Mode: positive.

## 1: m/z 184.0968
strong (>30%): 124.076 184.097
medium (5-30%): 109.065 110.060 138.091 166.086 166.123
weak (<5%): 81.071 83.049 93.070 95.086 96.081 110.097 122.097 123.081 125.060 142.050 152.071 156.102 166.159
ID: The ion is C9H14NO3+. Retention 4.0 min.
Peak assignments: 96.081: C6H10N+ | 109.065: C7H9O+ | 110.060: C6H8NO+ | 124.076: C7H10NO+ | 138.091: C8H12NO+ | 166.086: C9H12NO2+ | 184.097: precursor

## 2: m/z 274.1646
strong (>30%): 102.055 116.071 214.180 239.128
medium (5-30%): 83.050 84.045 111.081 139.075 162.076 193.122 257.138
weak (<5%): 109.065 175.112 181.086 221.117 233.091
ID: The ion is C13H24NO5+. Retention 5.2 min.
Peak assignments: 83.050: C5H7O+ | 111.081: C7H11O+ | 139.075: C8H11O2+ | 162.076: C6H12NO4+ | 193.122: C12H17O2+ | 239.128: C13H19O4+ | 257.138: C13H21O5+

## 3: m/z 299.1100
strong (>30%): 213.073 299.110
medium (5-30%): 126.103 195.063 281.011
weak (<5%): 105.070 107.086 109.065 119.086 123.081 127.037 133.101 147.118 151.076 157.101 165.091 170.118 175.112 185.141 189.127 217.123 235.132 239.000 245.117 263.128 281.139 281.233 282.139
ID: Ion C12H20NaO7+, likely [M+Na]+ of C12H20O7; structure open. Retention 5.0 min.
Peak assignments: 105.070: C8H9+ | 107.086: C8H11+ | 109.065: C7H9O+ | 119.086: C9H11+ | 123.081: C8H11O+ | 127.037: C4H8NaO3+ | 133.101: C10H13+ | 147.118: C11H15+ | 151.076: C9H11O2+ | 157.101: C12H13+ | 165.091: C10H13O2+ | 195.063: C8H12NaO4+ | 213.073: C8H14NaO5+ | 299.110: precursor
Ranked candidates for C12H20O7 [M+Na]+: 3R-[3R-(3R-Hydroxybutyryloxy)-butyryloxy)buteric acid, CC(O)CC(=O)OC(C)CC(=O)OC(C)CC(=O)O, p=0.49 | none of these, p=0.51

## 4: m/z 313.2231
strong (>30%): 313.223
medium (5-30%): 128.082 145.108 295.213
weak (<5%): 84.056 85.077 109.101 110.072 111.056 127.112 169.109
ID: Best ion formula, uncertain: C15H29N4O3+. Retention 4.9 min.
Peak assignments: 84.056: C3H6N3+ | 85.077: C4H9N2+ | 109.101: C8H13+ | 110.072: C5H8N3+ | 111.056: C5H7N2O+ | 127.112: C8H15O+ | 128.082: C5H10N3O+ | 145.108: C5H13N4O+ | 169.109: C7H13N4O+ | 295.213: C15H27N4O2+ | 313.223: precursor

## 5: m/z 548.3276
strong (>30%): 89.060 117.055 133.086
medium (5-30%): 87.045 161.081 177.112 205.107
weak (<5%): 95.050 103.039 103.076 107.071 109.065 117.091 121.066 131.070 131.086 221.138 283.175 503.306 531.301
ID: Ion C23H50NO13+, likely [M+NH4]+ of C23H46O13; structure open. Retention 4.9 min.
Peak assignments: 87.045: C4H7O2+ | 89.060: C4H9O2+ | 117.055: C5H9O3+ | 131.070: C6H11O3+ | 133.086: C6H13O3+ | 161.081: C7H13O4+ | 177.112: C8H17O4+ | 205.107: C9H17O5+ | 503.306: C22H47O12+
Ranked candidates for C23H46O13 [M+NH4]+: O=C(O)CCOCCOCCOCCOCCOCCOCCOCCOCCOCCOCCO, p=0.20 | COC(=O)COCCOCCOCCOCCOCCOCCOCCOCCOCCOCCO, p=0.12 | O=COCCOCCOCCOCCOCCOCCOCCOCCOCCOCCOCCO (in silico), p=0.11 | none of these, p=0.57

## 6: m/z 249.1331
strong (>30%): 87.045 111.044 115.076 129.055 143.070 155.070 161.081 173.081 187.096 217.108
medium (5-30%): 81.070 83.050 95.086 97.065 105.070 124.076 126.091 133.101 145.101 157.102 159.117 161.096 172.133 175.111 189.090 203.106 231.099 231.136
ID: Ion C11H21O6+, likely [M+H]+ of C11H20O6; structure open. Retention 4.8 min.
Peak assignments: 81.070: C6H9+ | 83.050: C5H7O+ | 87.045: C4H7O2+ | 95.086: C7H11+ | 97.065: C6H9O+ | 105.070: C8H9+ | 111.044: C6H7O2+ | 115.076: C6H11O2+ | 129.055: C6H9O3+ | 133.101: C10H13+ | 143.070: C7H11O3+ | 155.070: C8H11O3+ | 161.081: C7H13O4+ | 173.081: C8H13O4+ | 187.096: C9H15O4+ | 217.108: C10H17O5+

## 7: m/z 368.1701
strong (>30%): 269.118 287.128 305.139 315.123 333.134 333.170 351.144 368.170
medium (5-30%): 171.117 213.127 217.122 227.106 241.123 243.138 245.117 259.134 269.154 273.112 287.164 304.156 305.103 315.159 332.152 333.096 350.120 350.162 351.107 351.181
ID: The ion is C18H26NO7+. Retention 4.5 min.
Peak assignments: 171.117: C13H15+ | 213.127: C15H17O+ | 217.122: C14H17O2+ | 241.123: C16H17O2+ | 243.138: C16H19O2+ | 245.117: C15H17O3+ | 259.134: C16H19O3+ | 269.118: C17H17O3+ | 273.112: C16H17O4+ | 287.128: C17H19O4+ | 304.156: C17H22NO4+ | 305.103: C16H17O6+ | 305.139: C17H21O5+ | 315.123: C18H19O5+ | 333.134: C18H21O6+ | 351.144: C18H23O7+ | 368.170: precursor

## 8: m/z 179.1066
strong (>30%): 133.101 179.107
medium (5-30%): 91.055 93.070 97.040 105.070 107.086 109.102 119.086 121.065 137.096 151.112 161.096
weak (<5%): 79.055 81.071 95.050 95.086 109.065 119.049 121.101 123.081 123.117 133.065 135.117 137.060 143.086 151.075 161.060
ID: The ion is C11H15O2+. Retention 4.9 min.
Peak assignments: 79.055: C6H7+ | 81.071: C6H9+ | 91.055: C7H7+ | 93.070: C7H9+ | 95.050: C6H7O+ | 95.086: C7H11+ | 105.070: C8H9+ | 107.086: C8H11+ | 109.065: C7H9O+ | 109.102: C8H13+ | 119.049: C8H7O+ | 119.086: C9H11+ | 121.065: C8H9O+ | 121.101: C9H13+ | 123.081: C8H11O+ | 123.117: C9H15+ | 133.065: C9H9O+ | 133.101: C10H13+ | 135.117: C10H15+ | 137.060: C8H9O2+ | 137.096: C9H13O+ | 143.086: C11H11+ | 151.075: C9H11O2+ | 151.112: C10H15O+ | 161.096: C11H13O+ | 179.107: precursor

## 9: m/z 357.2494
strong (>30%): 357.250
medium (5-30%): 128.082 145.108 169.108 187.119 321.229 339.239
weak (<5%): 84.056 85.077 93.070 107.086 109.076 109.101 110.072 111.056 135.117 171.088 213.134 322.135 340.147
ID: Best ion formula, uncertain: C17H33N4O4+. Retention 5.2 min.
Peak assignments: 85.077: C4H9N2+ | 109.101: C8H13+ | 110.072: C5H8N3+ | 111.056: C5H7N2O+ | 128.082: C5H10N3O+ | 145.108: C5H13N4O+ | 169.108: C7H13N4O+ | 171.088: C6H11N4O2+ | 187.119: C7H15N4O2+ | 321.229: C17H29N4O2+ | 339.239: C17H31N4O3+ | 357.250: precursor

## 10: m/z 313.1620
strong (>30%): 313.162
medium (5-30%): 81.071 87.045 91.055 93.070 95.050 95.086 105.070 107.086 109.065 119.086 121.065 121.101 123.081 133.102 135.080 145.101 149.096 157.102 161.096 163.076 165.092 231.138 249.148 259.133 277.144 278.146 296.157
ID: Ion C14H26NaO6+, likely [M+Na]+ of C14H26O6; structure open. Class: Fatty Acyls. This ion alone may not settle the call. Retention 5.5 min.
Peak assignments: 81.071: C6H9+ | 87.045: C4H7O2+ | 91.055: C7H7+ | 93.070: C7H9+ | 95.050: C6H7O+ | 95.086: C7H11+ | 105.070: C8H9+ | 107.086: C8H11+ | 109.065: C7H9O+ | 119.086: C9H11+ | 121.065: C8H9O+ | 121.101: C9H13+ | 123.081: C8H11O+ | 133.102: C10H13+ | 135.080: C9H11O+ | 145.101: C11H13+ | 149.096: C10H13O+ | 157.102: C12H13+ | 161.096: C11H13O+ | 163.076: C10H11O2+ | 165.092: C10H13O2+ | 313.162: precursor

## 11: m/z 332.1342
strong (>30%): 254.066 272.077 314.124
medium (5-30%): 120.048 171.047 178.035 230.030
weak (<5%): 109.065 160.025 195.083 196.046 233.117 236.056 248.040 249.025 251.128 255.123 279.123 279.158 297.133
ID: Level 4: C14H21NO8 | [M+H]+. Retention 5.1 min.
Peak assignments: 178.035: C5H8NO6+ | 230.030: C8H8NO7+ | 254.066: C11H12NO6+ | 272.077: C11H14NO7+ | 314.124: C14H20NO7+

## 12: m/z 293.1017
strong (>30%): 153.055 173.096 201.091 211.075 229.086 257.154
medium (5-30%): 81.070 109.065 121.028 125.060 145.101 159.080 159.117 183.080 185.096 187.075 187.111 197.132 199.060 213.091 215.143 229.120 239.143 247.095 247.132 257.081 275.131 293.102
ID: Ion C15H17O6+, likely [M+H]+ of C15H16O6; structure open. Retention 5.2 min.
Peak assignments: 81.070: C6H9+ | 109.065: C7H9O+ | 121.028: C7H5O2+ | 125.060: C7H9O2+ | 145.101: C11H13+ | 153.055: C8H9O3+ | 159.080: C11H11O+ | 159.117: C12H15+ | 173.096: C12H13O+ | 183.080: C13H11O+ | 185.096: C13H13O+ | 187.075: C12H11O2+ | 187.111: C13H15O+ | 199.060: C9H11O5+ | 201.091: C13H13O2+ | 211.075: C14H11O2+ | 213.091: C14H13O2+ | 229.086: C14H13O3+ | 257.081: C15H13O4+ | 293.102: precursor

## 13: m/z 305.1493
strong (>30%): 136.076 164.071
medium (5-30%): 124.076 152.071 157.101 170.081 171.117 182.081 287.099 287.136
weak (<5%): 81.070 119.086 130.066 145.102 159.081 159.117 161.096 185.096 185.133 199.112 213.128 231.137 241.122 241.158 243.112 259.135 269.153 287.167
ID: The ion is C16H21N2O4+. Class: Pyridines and derivatives. Retention 4.8 min.
Peak assignments: 124.076: C7H10NO+ | 136.076: C8H10NO+ | 145.102: C11H13+ | 152.071: C8H10NO2+ | 157.101: C12H13+ | 159.117: C12H15+ | 164.071: C9H10NO2+ | 170.081: C8H12NO3+ | 171.117: C13H15+ | 182.081: C9H12NO3+ | 213.128: C15H17O+

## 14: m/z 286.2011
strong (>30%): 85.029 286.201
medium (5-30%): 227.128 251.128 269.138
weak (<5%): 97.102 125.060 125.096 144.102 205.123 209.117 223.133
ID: Fragments are those of a acylcarnitine. Mass fits CAR 8:1, C15H27NO4, as [M+H]+. Double-bond position and branching are not determined. Retention 5.5 min.
Peak assignments: 85.029: C4H5O2+ | 97.102: C7H13+ | 227.128: C12H19O4+ | 286.201: precursor

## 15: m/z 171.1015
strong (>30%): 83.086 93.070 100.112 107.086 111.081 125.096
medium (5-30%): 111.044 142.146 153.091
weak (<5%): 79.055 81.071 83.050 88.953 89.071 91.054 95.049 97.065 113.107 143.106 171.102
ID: Ion C9H15O3+, likely [M+H]+ of C9H14O3; structure open. Retention 4.3 min.
Peak assignments: 83.050: C5H7O+ | 83.086: C6H11+ | 93.070: C7H9+ | 97.065: C6H9O+ | 107.086: C8H11+ | 111.044: C6H7O2+ | 111.081: C7H11O+ | 125.096: C8H13O+ | 143.106: C8H15O2+ | 153.091: C9H13O2+ | 171.102: precursor

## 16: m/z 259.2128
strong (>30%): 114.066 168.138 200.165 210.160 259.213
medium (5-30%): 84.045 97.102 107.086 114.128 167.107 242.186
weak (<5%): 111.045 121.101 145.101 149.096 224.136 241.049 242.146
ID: Ion C12H27N4O2+, likely [M+H]+ of C12H26N4O2; structure open. Retention 5.1 min.
Peak assignments: 84.045: C4H6NO+ | 97.102: C7H13+ | 107.086: C8H11+ | 114.066: C4H8N3O+ | 114.128: C7H16N+ | 168.138: C10H18NO+ | 200.165: C11H22NO2+ | 210.160: C11H20N3O+ | 242.186: C12H24N3O2+ | 259.213: precursor

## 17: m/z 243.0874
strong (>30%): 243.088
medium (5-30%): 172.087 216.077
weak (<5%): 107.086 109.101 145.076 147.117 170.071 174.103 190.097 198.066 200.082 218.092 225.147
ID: lumichrome, C12H10N4O2, [M+H]+, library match (level 2). SMILES n1c(O)nc2nc3cc(C)c(C)cc3nc2c1O Stereochemistry is not determined. Retention 5.3 min.
Peak assignments: 172.087: C10H10N3+ | 198.066: C11H8N3O+ | 200.082: C11H10N3O+ | 216.077: C11H10N3O2+ | 243.088: precursor

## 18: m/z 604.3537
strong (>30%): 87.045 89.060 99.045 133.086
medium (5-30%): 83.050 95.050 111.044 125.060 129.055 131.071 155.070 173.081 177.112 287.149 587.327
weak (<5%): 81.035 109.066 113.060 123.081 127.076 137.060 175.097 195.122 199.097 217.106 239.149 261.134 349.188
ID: Ion C26H54NO14+, likely [M+NH4]+ of C26H50O14; structure open. Retention 4.4 min.
Peak assignments: 83.050: C5H7O+ | 87.045: C4H7O2+ | 89.060: C4H9O2+ | 95.050: C6H7O+ | 99.045: C5H7O2+ | 111.044: C6H7O2+ | 125.060: C7H9O2+ | 129.055: C6H9O3+ | 131.071: C6H11O3+ | 133.086: C6H13O3+ | 137.060: C8H9O2+ | 155.070: C8H11O3+ | 173.081: C8H13O4+ | 175.097: C8H15O4+ | 177.112: C8H17O4+ | 195.122: C8H19O5+ | 287.149: C14H23O6+ | 587.327: C26H51O14+

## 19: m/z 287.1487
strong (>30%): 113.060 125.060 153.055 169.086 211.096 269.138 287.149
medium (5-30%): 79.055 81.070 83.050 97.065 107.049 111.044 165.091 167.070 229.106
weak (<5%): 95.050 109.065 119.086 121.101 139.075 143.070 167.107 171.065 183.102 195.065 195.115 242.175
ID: The ion is C14H23O6+. Retention 4.3 min.
Peak assignments: 79.055: C6H7+ | 81.070: C6H9+ | 83.050: C5H7O+ | 97.065: C6H9O+ | 107.049: C7H7O+ | 109.065: C7H9O+ | 111.044: C6H7O2+ | 113.060: C6H9O2+ | 125.060: C7H9O2+ | 153.055: C8H9O3+ | 165.091: C10H13O2+ | 167.070: C9H11O3+ | 167.107: C10H15O2+ | 169.086: C9H13O3+ | 183.102: C10H15O3+ | 211.096: C11H15O4+ | 269.138: C14H21O5+ | 287.149: precursor

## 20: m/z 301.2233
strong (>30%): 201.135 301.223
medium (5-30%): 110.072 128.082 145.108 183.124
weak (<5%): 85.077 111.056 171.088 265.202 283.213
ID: Best ion formula, uncertain: C14H29N4O3+. Retention 4.3 min.
Peak assignments: 110.072: C5H8N3+ | 128.082: C5H10N3O+ | 145.108: C5H13N4O+ | 171.088: C6H11N4O2+ | 183.124: C8H15N4O+ | 201.135: C8H17N4O2+ | 265.202: C14H25N4O+ | 283.213: C14H27N4O2+ | 301.223: precursor

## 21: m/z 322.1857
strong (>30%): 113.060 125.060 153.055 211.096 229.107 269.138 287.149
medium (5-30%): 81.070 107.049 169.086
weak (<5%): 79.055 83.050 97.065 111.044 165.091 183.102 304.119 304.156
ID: Ion C14H28NO7+, likely [M+NH4]+ of C14H24O7; structure open. Retention 4.2 min.
Peak assignments: 79.055: C6H7+ | 81.070: C6H9+ | 107.049: C7H7O+ | 111.044: C6H7O2+ | 113.060: C6H9O2+ | 125.060: C7H9O2+ | 153.055: C8H9O3+ | 169.086: C9H13O3+ | 211.096: C11H15O4+ | 229.107: C11H17O5+ | 269.138: C14H21O5+ | 287.149: C14H23O6+

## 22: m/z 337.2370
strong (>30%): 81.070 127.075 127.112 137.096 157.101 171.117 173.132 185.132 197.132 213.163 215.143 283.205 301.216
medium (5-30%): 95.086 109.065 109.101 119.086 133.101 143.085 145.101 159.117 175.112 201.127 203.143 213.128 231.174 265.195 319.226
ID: The ion is C20H33O4+. Retention 5.2 min.
Peak assignments: 81.070: C6H9+ | 95.086: C7H11+ | 109.065: C7H9O+ | 109.101: C8H13+ | 119.086: C9H11+ | 127.075: C7H11O2+ | 127.112: C8H15O+ | 133.101: C10H13+ | 137.096: C9H13O+ | 143.085: C11H11+ | 145.101: C11H13+ | 157.101: C12H13+ | 159.117: C12H15+ | 171.117: C13H15+ | 173.132: C13H17+ | 175.112: C12H15O+ | 185.132: C14H17+ | 203.143: C14H19O+ | 231.174: C16H23O+ | 265.195: C20H25+ | 283.205: C20H27O+ | 319.226: C20H31O3+

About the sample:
Source given for the study: environmental samples
MS platform: Q Exactive
Preparation in this study: Seawater (400 mL) solid phase extraction on PPL cartridges, eluted with 100% methanol; reverse phase C18 LC-MS/MS on Q Exactive.
Run details: material: seawater dissolved organic matter; method: C18 reverse phase, Q Exactive; extract: solid phase extraction (PPL), methanol elution; depth (m): 10; setting: nearshore
Title: DOM samples from Aruba 2019
